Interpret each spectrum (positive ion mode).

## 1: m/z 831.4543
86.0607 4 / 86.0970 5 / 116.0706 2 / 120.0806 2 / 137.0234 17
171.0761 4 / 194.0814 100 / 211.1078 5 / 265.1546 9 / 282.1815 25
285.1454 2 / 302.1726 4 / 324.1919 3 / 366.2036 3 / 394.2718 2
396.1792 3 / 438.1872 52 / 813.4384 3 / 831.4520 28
Unknown. Observed at 4.0 min.

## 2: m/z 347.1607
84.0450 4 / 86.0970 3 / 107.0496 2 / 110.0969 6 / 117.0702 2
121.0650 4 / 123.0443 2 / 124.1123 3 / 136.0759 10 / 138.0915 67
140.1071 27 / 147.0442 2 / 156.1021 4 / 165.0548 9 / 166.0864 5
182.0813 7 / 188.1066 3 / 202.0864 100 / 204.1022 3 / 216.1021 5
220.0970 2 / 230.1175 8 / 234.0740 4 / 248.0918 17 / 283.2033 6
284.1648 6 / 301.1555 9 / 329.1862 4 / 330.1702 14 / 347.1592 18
C18H23N2O5+; most likely C18H22N2O5 as [M+H]+. No structure assigned. Observed at 3.9 min.
Peak assignments: 110.0969 C7H12N+ | 136.0759 C8H10NO+ | 138.0915 C8H12NO+ | 140.1071 C8H14NO+ | 156.1021 C8H14NO2+ loss of C10H9NO3 | 165.0548 C9H9O3+ loss of C9H14N2O2 | 166.0864 C9H12NO2+ loss of C9H11NO3 | 182.0813 C9H12NO3+ loss of C9H11NO2 | 202.0864 C12H12NO2+ loss of C6H11NO3 | 216.1021 C13H14NO2+ loss of C5H9NO3 | 230.1175 C14H16NO2+ loss of C4H7NO3 | 248.0918 C13H14NO4+ loss of C5H9NO | 301.1555 C17H21N2O3+ loss of CH2O2 | 347.1592 C18H23N2O5+ precursor

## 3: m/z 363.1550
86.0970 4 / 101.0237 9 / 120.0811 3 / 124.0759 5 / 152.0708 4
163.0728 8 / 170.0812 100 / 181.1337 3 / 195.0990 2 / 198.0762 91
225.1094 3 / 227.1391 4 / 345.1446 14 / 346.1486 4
C18H23N2O6+; most likely C18H22N2O6 as [M+H]+. No structure assigned. Observed at 3.9 min.
Peak assignments: 101.0237 C4H5O3+ | 124.0759 C7H10NO+ | 152.0708 C8H10NO2+ | 170.0812 C8H12NO3+ loss of C10H11NO3 | 198.0762 C9H12NO4+ loss of C9H11NO2 | 345.1446 C18H21N2O5+ loss of H2O
Possible structures for C18H22N2O6 [M+H]+ (probability): O=C(O)CCC(=O)N1CCCC1C(=O)NC(Cc1ccccc1)C(=O)O (in silico), p=0.19 | not listed, p=0.81

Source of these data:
Source: Alteromonas
MS platform: Q Exactive
Genotype: wild type
Extract: PPL SPE, not acidified
Medium: iron-free medium
Dataset: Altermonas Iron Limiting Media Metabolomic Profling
